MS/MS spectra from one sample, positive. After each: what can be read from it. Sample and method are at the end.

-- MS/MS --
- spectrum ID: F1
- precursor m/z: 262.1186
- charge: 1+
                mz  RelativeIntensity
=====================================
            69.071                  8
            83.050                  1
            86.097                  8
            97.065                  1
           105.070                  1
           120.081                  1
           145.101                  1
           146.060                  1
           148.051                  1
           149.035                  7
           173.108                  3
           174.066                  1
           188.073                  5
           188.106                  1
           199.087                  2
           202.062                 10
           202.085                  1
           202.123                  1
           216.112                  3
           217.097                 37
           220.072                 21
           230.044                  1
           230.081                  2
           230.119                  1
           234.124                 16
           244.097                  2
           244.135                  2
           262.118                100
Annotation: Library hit: Imazapyr; C13H15N3O3; [M+H]+; CC(C)C1(C)N=C(c2ncccc2C(=O)O)NC1=O. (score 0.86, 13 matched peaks). Eluted at 4.1 min.
Fragment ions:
69.071 C5H9+
86.097 C5H12N+
97.065 C6H9O+
148.051 C7H6N3O+
149.035 C7H5N2O2+
173.108 C11H13N2+ (loss of C2H3NO3)
174.066 C9H8N3O+ (loss of C4H8O2)
199.087 C12H11N2O+ (loss of CH5NO2)
202.062 C10H8N3O2+ (loss of C3H8O)
217.097 C12H13N2O2+ (loss of CH3NO)
220.072 C10H10N3O3+ (loss of C3H6)
234.124 C12H16N3O2+ (loss of CO)
262.118 precursor

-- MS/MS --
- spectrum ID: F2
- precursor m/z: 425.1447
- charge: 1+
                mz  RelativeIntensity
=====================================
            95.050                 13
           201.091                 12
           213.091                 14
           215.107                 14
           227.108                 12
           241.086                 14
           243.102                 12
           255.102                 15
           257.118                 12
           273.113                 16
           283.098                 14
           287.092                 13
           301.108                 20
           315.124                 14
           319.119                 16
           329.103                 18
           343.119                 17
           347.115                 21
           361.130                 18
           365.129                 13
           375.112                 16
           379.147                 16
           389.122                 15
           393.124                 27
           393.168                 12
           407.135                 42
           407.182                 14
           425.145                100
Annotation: C20H25O10+; most likely C20H24O10 as [M+H]+. No structure assigned. Eluted at 4.2 min.
Fragment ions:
95.050 C6H7O+
201.091 C13H13O2+
213.091 C14H13O2+
215.107 C14H15O2+
227.108 C15H15O2+
241.086 C15H13O3+
243.102 C15H15O3+
255.102 C16H15O3+
257.118 C16H17O3+
273.113 C16H17O4+
283.098 C17H15O4+
287.092 C16H15O5+
301.108 C17H17O5+
315.124 C18H19O5+
319.119 C17H19O6+
329.103 C18H17O6+ (loss of C2H8O4)
343.119 C19H19O6+ (loss of CH6O4)
361.130 C19H21O7+ (loss of CH2O2 + H2O)
407.135 C20H23O9+ (loss of H2O)
425.145 precursor

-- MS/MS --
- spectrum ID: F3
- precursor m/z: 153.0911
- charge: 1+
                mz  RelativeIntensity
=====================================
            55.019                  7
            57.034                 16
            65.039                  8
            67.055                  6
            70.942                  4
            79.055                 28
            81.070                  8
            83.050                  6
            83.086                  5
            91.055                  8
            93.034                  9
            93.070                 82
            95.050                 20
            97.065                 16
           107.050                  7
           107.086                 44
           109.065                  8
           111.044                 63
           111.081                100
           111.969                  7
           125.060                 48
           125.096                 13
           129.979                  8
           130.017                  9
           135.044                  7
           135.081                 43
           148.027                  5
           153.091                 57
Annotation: The ion is C9H13O2+. Eluted at 4.3 min.
Fragment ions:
55.019 C3H3O+ (loss of C6H10O)
57.034 C3H5O+ (loss of C6H8O)
65.039 C5H5+ (loss of C4H8O2)
67.055 C5H7+ (loss of C4H6O2)
79.055 C6H7+ (loss of C3H6O2)
81.070 C6H9+ (loss of C3H4O2)
83.050 C5H7O+ (loss of C4H6O)
83.086 C6H11+ (loss of C3H2O2)
91.055 C7H7+ (loss of C2H6O2)
93.034 C6H5O+ (loss of C3H8O)
93.070 C7H9+ (loss of C2H4O2)
95.050 C6H7O+ (loss of C3H6O)
97.065 C6H9O+ (loss of C3H4O)
107.050 C7H7O+ (loss of C2H6O)
107.086 C8H11+ (loss of CH2O2)
109.065 C7H9O+ (loss of C2H4O)
111.044 C6H7O2+ (loss of C3H6)
111.081 C7H11O+ (loss of C2H2O)
125.060 C7H9O2+ (loss of C2H4)
125.096 C8H13O+ (loss of CO)
135.081 C9H11O+ (loss of H2O)
153.091 precursor

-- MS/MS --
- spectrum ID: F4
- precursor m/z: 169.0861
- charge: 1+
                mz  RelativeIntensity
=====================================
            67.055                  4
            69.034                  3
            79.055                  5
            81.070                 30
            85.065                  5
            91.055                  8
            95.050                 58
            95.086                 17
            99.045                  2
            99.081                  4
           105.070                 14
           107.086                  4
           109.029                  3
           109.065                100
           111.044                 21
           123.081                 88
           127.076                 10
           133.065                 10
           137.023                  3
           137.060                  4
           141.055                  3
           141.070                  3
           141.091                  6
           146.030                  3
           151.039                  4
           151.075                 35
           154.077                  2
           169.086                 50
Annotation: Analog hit: 3-hydroxy-4,6-nonadienoic acid | CCC=CC=CC(O)CC(=O)O | [M+H-H2O]+ | delta +15.9949 | +O. Ion formula C9H13O3+. The link is tentative. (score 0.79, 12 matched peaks). Eluted at 3.9 min.
Fragment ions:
67.055 C5H7+
69.034 C4H5O+
79.055 C6H7+ (loss of C3H6O3)
81.070 C6H9+ (loss of C3H4O3)
91.055 C7H7+ (loss of C2H6O3)
95.050 C6H7O+ (loss of C3H6O2)
99.045 C5H7O2+ (loss of C4H6O)
105.070 C8H9+ (loss of CH2O2 + H2O)
107.086 C8H11+ (loss of CH2O3)
109.065 C7H9O+ (loss of C2H4O2)
111.044 C6H7O2+ (loss of C3H6O)
123.081 C8H11O+ (loss of CH2O2)
127.076 C7H11O2+ (loss of C2H2O)
133.065 C9H9O+ (loss of 2 H2O)
151.075 C9H11O2+ (loss of H2O)
169.086 precursor

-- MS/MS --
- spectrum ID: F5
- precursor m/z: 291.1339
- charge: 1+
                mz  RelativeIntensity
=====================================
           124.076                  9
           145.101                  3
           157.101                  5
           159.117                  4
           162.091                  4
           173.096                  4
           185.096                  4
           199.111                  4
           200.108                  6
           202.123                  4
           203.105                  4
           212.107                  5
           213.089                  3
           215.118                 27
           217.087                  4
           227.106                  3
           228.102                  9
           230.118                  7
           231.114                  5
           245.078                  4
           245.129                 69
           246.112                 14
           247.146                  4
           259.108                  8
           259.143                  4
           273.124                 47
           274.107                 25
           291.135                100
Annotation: The ion is C15H19N2O4+. Eluted at 4.0 min.
Fragment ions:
124.076 C7H10NO+
145.101 C11H13+
157.101 C12H13+
159.117 C12H15+
162.091 C10H12NO+
173.096 C12H13O+
185.096 C13H13O+
199.111 C14H15O+ (loss of CH4N2O3)
200.108 C13H14NO+ (loss of C2H5NO3)
202.123 C13H16NO+ (loss of C2H3NO3)
212.107 C14H14NO+ (loss of CH5NO3)
215.118 C13H15N2O+ (loss of C2H4O3)
217.087 C13H13O3+ (loss of C2H6N2O)
228.102 C14H14NO2+ (loss of CH5NO2)
230.118 C14H16NO2+ (loss of CH3NO2)
231.114 C13H15N2O2+ (loss of C2H4O2)
245.129 C14H17N2O2+ (loss of CH2O2)
246.112 C14H16NO3+ (loss of CH3NO)
247.146 C14H19N2O2+ (loss of CO2)
259.108 C14H15N2O3+ (loss of CH4O)
273.124 C15H17N2O3+ (loss of H2O)
291.135 precursor

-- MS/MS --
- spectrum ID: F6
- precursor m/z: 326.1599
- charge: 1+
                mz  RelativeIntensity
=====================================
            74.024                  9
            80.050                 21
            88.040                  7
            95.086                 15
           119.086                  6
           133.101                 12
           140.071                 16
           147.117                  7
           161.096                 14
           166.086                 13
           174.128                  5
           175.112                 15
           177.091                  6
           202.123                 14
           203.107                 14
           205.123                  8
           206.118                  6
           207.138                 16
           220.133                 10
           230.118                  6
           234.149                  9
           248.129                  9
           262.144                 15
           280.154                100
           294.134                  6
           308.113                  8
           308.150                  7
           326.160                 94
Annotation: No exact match. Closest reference: 3-Pyrrolidineacetic acid, 2-carboxy-4-[(1Z,3E,5R)-5-carboxy-1-methyl-1,3-hexadien-1-yl]-, (2S,3S,4S)-, CC(=CC=CC(C)C(=O)O)C1CNC(C(=O)O)C1CC(=O)O ([M+H]+ 312.1442), shifted by +14.0157 (+CH2). Formula C16H23NO6, [M+H]+. Probably one more CH2 (methylated form or homolog); the site is not known. The link is tentative. Eluted at 4.2 min.
Fragment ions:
80.050 C5H6N+
88.040 C3H6NO2+
95.086 C7H11+
119.086 C9H11+
133.101 C10H13+
140.071 C7H10NO2+
147.117 C11H15+
161.096 C11H13O+
166.086 C9H12NO2+
174.128 C12H16N+
175.112 C12H15O+
177.091 C11H13O2+
202.123 C13H16NO+
203.107 C13H15O2+
205.123 C13H17O2+
206.118 C12H16NO2+
207.138 C13H19O2+
220.133 C13H18NO2+
230.118 C14H16NO2+ (loss of C2H8O4)
234.149 C14H20NO2+ (loss of C2H4O4)
248.129 C14H18NO3+ (loss of C2H6O3)
262.144 C15H20NO3+ (loss of CH2O2 + H2O)
280.154 C15H22NO4+ (loss of CH2O2)
294.134 C15H20NO5+ (loss of CH4O)
308.150 C16H22NO5+ (loss of H2O)
326.160 precursor

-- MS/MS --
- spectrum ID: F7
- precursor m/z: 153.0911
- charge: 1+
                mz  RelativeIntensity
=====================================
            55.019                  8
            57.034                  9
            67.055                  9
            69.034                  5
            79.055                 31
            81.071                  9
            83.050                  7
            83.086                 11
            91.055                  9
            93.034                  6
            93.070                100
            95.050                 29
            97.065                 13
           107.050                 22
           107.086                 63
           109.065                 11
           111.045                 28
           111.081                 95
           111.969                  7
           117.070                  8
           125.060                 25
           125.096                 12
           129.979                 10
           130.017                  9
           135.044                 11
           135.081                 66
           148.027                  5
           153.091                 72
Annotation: The ion is C9H13O2+. Eluted at 4.4 min.
Fragment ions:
55.019 C3H3O+ (loss of C6H10O)
57.034 C3H5O+ (loss of C6H8O)
67.055 C5H7+ (loss of C4H6O2)
69.034 C4H5O+ (loss of C5H8O)
79.055 C6H7+ (loss of C3H6O2)
81.071 C6H9+ (loss of C3H4O2)
83.050 C5H7O+ (loss of C4H6O)
83.086 C6H11+ (loss of C3H2O2)
91.055 C7H7+ (loss of C2H6O2)
93.034 C6H5O+ (loss of C3H8O)
93.070 C7H9+ (loss of C2H4O2)
95.050 C6H7O+ (loss of C3H6O)
97.065 C6H9O+ (loss of C3H4O)
107.050 C7H7O+ (loss of C2H6O)
107.086 C8H11+ (loss of CH2O2)
109.065 C7H9O+ (loss of C2H4O)
111.045 C6H7O2+ (loss of C3H6)
111.081 C7H11O+ (loss of C2H2O)
117.070 C9H9+ (loss of 2 H2O)
125.060 C7H9O2+ (loss of C2H4)
125.096 C8H13O+ (loss of CO)
135.081 C9H11O+ (loss of H2O)
153.091 precursor

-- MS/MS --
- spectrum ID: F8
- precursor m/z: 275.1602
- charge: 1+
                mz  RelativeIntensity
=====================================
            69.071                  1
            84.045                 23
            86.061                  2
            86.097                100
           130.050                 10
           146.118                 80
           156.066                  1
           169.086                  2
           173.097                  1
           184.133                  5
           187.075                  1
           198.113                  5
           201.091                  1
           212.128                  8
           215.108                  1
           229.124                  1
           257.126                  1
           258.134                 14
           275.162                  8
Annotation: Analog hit: gamma-Glutamylleucine | CC(C)CC(N=C(O)CCC(N)C(=O)O)C(=O)O | [M+H]+ | delta +14.0157 | +CH2. Likely C12H22N2O5, observed as [M+H]+. Most simply one more CH2 (methylated form or homolog), position undetermined. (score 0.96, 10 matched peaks). Eluted at 3.8 min.
Fragment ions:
84.045 C4H6NO+
86.061 C4H8NO+
86.097 C5H12N+
130.050 C5H8NO3+
146.118 C7H16NO2+
156.066 C7H10NO3+
169.086 C9H13O3+
184.133 C10H18NO2+ (loss of C2H5NO3)
198.113 C10H16NO3+ (loss of C2H7NO2)
212.128 C11H18NO3+ (loss of CH5NO2)
258.134 C12H20NO5+ (loss of NH3)
275.162 precursor

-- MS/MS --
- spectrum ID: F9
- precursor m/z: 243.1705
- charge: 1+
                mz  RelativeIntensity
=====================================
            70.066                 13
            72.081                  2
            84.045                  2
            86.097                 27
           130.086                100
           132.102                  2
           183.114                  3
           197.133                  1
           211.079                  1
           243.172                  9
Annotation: C12H23N2O3+; most likely C12H22N2O3 as [M+H]+. No structure assigned. Class: Carboxylic acids and derivatives. Eluted at 3.8 min.
Fragment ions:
70.066 C4H8N+
86.097 C5H12N+
130.086 C6H12NO2+
243.172 precursor

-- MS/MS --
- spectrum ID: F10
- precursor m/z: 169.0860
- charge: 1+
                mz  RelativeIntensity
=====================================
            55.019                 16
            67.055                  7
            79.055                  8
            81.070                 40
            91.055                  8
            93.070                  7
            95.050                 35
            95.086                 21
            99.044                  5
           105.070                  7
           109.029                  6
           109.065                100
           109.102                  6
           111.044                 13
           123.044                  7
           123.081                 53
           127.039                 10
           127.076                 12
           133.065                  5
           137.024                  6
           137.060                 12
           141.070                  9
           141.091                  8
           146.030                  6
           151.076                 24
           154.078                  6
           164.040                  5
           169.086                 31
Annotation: The ion is C9H13O3+. Eluted at 4.3 min.
Fragment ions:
55.019 C3H3O+
67.055 C5H7+
79.055 C6H7+ (loss of C3H6O3)
81.070 C6H9+ (loss of C3H4O3)
91.055 C7H7+ (loss of C2H6O3)
93.070 C7H9+ (loss of C2H4O3)
95.050 C6H7O+ (loss of C3H6O2)
95.086 C7H11+ (loss of C2H2O3)
99.044 C5H7O2+ (loss of C4H6O)
105.070 C8H9+ (loss of CH2O2 + H2O)
109.029 C6H5O2+ (loss of C3H8O)
109.065 C7H9O+ (loss of C2H4O2)
111.044 C6H7O2+ (loss of C3H6O)
123.044 C7H7O2+ (loss of C2H6O)
123.081 C8H11O+ (loss of CH2O2)
127.039 C6H7O3+ (loss of C3H6)
127.076 C7H11O2+ (loss of C2H2O)
133.065 C9H9O+ (loss of 2 H2O)
137.060 C8H9O2+ (loss of CH4O)
141.091 C8H13O2+ (loss of CO)
151.076 C9H11O2+ (loss of H2O)
169.086 precursor

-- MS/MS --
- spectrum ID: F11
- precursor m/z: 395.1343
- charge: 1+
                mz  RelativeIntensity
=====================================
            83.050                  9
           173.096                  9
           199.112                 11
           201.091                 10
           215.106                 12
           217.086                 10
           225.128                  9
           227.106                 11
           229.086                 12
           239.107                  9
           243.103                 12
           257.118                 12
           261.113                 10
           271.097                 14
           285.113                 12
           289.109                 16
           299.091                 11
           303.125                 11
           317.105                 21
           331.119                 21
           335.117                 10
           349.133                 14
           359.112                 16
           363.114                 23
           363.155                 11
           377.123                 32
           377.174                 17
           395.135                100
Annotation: C19H23O9+; most likely C19H22O9 as [M+H]+. No structure assigned. Eluted at 4.3 min.
Fragment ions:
83.050 C5H7O+
173.096 C12H13O+
199.112 C14H15O+
217.086 C13H13O3+
225.128 C16H17O+
227.106 C15H15O2+
229.086 C14H13O3+
239.107 C16H15O2+
243.103 C15H15O3+
257.118 C16H17O3+
261.113 C15H17O4+
271.097 C16H15O4+
285.113 C17H17O4+
289.109 C16H17O5+
331.119 C18H19O6+ (loss of CH2O2 + H2O)
377.123 C19H21O8+ (loss of H2O)
395.135 precursor

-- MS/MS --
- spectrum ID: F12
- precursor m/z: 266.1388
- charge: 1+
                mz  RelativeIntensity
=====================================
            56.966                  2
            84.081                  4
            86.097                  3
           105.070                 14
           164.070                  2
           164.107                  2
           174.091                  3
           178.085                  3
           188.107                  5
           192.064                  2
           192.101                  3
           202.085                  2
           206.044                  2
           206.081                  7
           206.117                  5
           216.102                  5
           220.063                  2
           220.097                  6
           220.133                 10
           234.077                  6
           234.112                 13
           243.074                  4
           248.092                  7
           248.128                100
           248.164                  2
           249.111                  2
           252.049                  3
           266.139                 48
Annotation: The ion is C14H20NO4+. Eluted at 3.9 min.
Fragment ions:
84.081 C5H10N+
105.070 C8H9+
188.107 C12H14NO+ (loss of C2H6O3)
220.097 C12H14NO3+ (loss of C2H6O)
220.133 C13H18NO2+ (loss of CH2O2)
248.128 C14H18NO3+ (loss of H2O)
266.139 precursor

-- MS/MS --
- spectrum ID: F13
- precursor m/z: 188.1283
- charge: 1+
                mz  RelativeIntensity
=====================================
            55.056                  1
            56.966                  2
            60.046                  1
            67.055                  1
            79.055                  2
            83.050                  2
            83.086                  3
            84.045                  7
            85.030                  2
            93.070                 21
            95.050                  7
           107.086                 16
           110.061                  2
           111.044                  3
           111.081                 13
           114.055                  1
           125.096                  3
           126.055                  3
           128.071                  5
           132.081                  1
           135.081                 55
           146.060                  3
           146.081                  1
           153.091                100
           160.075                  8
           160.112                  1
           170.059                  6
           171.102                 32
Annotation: The ion is C9H18NO3+. Class: Lactones. Eluted at 3.9 min.
Fragment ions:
93.070 C7H9+ (loss of C2H9NO3)
95.050 C6H7O+ (loss of C3H11NO2)
107.086 C8H11+ (loss of CH7NO3)
111.081 C7H11O+ (loss of C2H7NO2)
135.081 C9H11O+ (loss of 2 H2O + NH3)
153.091 C9H13O2+ (loss of H2O + NH3)
171.102 C9H15O3+ (loss of NH3)

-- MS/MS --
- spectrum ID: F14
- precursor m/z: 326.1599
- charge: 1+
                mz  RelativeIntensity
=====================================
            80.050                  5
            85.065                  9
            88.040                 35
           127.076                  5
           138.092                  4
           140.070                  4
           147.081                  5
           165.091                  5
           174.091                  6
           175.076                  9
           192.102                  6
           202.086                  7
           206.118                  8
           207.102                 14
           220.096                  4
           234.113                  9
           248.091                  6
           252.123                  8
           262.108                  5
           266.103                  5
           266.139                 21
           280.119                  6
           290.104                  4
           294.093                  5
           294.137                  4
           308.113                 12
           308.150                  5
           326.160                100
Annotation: The ion is C16H24NO6+. Eluted at 3.8 min.
Fragment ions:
80.050 C5H6N+
85.065 C5H9O+
88.040 C3H6NO2+
127.076 C7H11O2+
138.092 C8H12NO+
140.070 C7H10NO2+
147.081 C10H11O+
165.091 C10H13O2+
174.091 C11H12NO+
175.076 C11H11O2+
192.102 C11H14NO2+
206.118 C12H16NO2+
207.102 C12H15O3+
234.113 C13H16NO3+ (loss of C3H8O3)
252.123 C13H18NO4+ (loss of C3H6O2)
262.108 C14H16NO4+ (loss of C2H8O2)
266.103 C13H16NO5+ (loss of C3H8O)
266.139 C14H20NO4+ (loss of C2H4O2)
280.119 C14H18NO5+ (loss of C2H6O)
308.150 C16H22NO5+ (loss of H2O)
326.160 precursor

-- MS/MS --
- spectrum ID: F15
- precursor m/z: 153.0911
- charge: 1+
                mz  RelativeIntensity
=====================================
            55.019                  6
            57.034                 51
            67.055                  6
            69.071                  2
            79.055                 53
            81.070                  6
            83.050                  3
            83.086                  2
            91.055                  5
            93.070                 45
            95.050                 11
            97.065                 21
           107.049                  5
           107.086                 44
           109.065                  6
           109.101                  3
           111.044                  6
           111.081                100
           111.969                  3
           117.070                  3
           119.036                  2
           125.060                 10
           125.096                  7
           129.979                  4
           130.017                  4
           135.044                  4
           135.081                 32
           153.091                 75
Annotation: The ion is C9H13O2+. Possibly formed in the source. Eluted at 4.2 min.
Fragment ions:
55.019 C3H3O+ (loss of C6H10O)
57.034 C3H5O+ (loss of C6H8O)
67.055 C5H7+ (loss of C4H6O2)
79.055 C6H7+ (loss of C3H6O2)
81.070 C6H9+ (loss of C3H4O2)
91.055 C7H7+ (loss of C2H6O2)
93.070 C7H9+ (loss of C2H4O2)
95.050 C6H7O+ (loss of C3H6O)
97.065 C6H9O+ (loss of C3H4O)
107.049 C7H7O+ (loss of C2H6O)
107.086 C8H11+ (loss of CH2O2)
109.065 C7H9O+ (loss of C2H4O)
111.044 C6H7O2+ (loss of C3H6)
111.081 C7H11O+ (loss of C2H2O)
125.060 C7H9O2+ (loss of C2H4)
125.096 C8H13O+ (loss of CO)
135.081 C9H11O+ (loss of H2O)
153.091 precursor

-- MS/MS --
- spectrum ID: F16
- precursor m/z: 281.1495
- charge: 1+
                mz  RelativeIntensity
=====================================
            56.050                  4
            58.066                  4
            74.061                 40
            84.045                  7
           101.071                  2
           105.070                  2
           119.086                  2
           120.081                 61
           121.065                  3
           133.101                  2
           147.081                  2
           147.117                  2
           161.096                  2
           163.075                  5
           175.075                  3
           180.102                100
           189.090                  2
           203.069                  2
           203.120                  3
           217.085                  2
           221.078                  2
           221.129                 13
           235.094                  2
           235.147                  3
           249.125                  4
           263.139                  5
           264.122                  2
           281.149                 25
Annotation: C14H21N2O4+; most likely C14H20N2O4 as [M+H]+. No structure assigned. Class: Carboxylic acids and derivatives. Eluted at 4.0 min.
Candidates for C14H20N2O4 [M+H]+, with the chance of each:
COC(=O)C(Cc1ccccc1)NC(=O)C(N)C(C)O (in silico) (0.21)
not listed (0.79)
Fragment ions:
56.050 C3H6N+
74.061 C3H8NO+
84.045 C4H6NO+
120.081 C8H10N+
163.075 C10H11O2+
180.102 C10H14NO2+
221.129 C12H17N2O2+ (loss of C2H4O2)
249.125 C13H17N2O3+ (loss of CH4O)
281.149 precursor

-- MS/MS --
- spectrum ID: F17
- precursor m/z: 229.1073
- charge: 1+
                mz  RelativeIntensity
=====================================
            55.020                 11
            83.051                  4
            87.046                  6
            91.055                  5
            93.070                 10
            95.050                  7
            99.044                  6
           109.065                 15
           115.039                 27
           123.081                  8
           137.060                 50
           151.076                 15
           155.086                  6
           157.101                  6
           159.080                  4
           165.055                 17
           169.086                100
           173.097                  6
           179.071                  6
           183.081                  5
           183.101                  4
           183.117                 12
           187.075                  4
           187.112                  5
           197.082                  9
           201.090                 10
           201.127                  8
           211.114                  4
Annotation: C11H17O5+; most likely C11H16O5 as [M+H]+. No structure assigned. Eluted at 4.3 min.
Fragment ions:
91.055 C7H7+
93.070 C7H9+
95.050 C6H7O+
99.044 C5H7O2+
109.065 C7H9O+
115.039 C5H7O3+
123.081 C8H11O+
137.060 C8H9O2+ (loss of C3H8O3)
151.076 C9H11O2+ (loss of C2H6O3)
165.055 C9H9O3+ (loss of C2H8O2)
169.086 C9H13O3+ (loss of C2H4O2)
179.071 C10H11O3+ (loss of CH6O2)
183.101 C10H15O3+ (loss of CH2O2)
197.082 C10H13O4+ (loss of CH4O)

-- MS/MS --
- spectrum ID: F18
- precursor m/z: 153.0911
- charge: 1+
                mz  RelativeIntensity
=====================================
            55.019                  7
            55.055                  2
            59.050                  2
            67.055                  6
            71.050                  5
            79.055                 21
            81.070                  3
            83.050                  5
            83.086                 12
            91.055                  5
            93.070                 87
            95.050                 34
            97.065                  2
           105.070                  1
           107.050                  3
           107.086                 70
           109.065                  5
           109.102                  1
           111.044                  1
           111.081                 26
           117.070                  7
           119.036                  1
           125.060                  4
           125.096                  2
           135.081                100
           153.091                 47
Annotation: The ion is C9H13O2+. Possibly formed in the source. Eluted at 3.8 min.
Fragment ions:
55.019 C3H3O+ (loss of C6H10O)
67.055 C5H7+ (loss of C4H6O2)
71.050 C4H7O+ (loss of C5H6O)
79.055 C6H7+ (loss of C3H6O2)
83.050 C5H7O+ (loss of C4H6O)
83.086 C6H11+ (loss of C3H2O2)
91.055 C7H7+ (loss of C2H6O2)
93.070 C7H9+ (loss of C2H4O2)
95.050 C6H7O+ (loss of C3H6O)
107.086 C8H11+ (loss of CH2O2)
109.065 C7H9O+ (loss of C2H4O)
111.081 C7H11O+ (loss of C2H2O)
117.070 C9H9+ (loss of 2 H2O)
135.081 C9H11O+ (loss of H2O)
153.091 precursor

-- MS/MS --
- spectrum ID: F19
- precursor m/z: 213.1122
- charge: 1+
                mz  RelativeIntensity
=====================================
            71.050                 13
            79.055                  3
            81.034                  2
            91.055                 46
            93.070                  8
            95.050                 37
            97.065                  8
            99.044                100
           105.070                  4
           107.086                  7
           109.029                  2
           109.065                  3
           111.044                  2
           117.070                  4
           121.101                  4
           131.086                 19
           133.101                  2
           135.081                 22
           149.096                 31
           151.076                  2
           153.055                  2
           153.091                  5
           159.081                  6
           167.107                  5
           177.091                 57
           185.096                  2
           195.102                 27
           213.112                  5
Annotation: C11H17O4+; most likely C11H16O4 as [M+H]+. No structure assigned. Eluted at 3.8 min.
Candidates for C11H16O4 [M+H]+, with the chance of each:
1-(2-methyl-5-oxooxolan-2-yl)hexane-2,5-dione, CC(=O)CCC(=O)CC1(C)CCC(=O)O1 (0.25)
4-[(2-methyl-5-oxooxolan-2-yl)methyl]pent-4-enoic acid, C=C(CCC(=O)O)CC1(C)CCC(=O)O1 (0.04)
not listed (0.71)
Fragment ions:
71.050 C4H7O+
91.055 C7H7+
93.070 C7H9+
95.050 C6H7O+
97.065 C6H9O+
99.044 C5H7O2+
107.086 C8H11+
131.086 C10H11+ (loss of CH6O4)
135.081 C9H11O+ (loss of C2H6O3)
149.096 C10H13O+ (loss of CH2O2 + H2O)
153.091 C9H13O2+ (loss of C2H4O2)
159.081 C11H11O+ (loss of 3 H2O)
167.107 C10H15O2+ (loss of CH2O2)
177.091 C11H13O2+ (loss of 2 H2O)
195.102 C11H15O3+ (loss of H2O)
213.112 precursor

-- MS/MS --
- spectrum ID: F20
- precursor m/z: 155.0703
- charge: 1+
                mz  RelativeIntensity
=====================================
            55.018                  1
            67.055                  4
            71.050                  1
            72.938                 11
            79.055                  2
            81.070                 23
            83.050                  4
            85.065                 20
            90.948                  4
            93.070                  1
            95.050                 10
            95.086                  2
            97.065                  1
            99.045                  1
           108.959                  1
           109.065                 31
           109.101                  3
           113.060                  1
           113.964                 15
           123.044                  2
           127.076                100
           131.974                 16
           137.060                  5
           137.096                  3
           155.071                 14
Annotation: The ion is C8H11O3+. Eluted at 3.8 min.
Fragment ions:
67.055 C5H7+ (loss of C3H4O3)
81.070 C6H9+ (loss of C2H2O3)
85.065 C5H9O+ (loss of C3H2O2)
95.050 C6H7O+ (loss of C2H4O2)
109.065 C7H9O+ (loss of CH2O2)
127.076 C7H11O2+ (loss of CO)
137.060 C8H9O2+ (loss of H2O)
155.071 precursor

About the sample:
Source given for the study: environmental samples
Preparation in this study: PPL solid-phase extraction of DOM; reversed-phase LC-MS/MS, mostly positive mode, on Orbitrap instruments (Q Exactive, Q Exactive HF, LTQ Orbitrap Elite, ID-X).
Extract: PPL solid-phase extraction
Method: laboratory 7
Material: algae extract 5% in marine DOM
Study: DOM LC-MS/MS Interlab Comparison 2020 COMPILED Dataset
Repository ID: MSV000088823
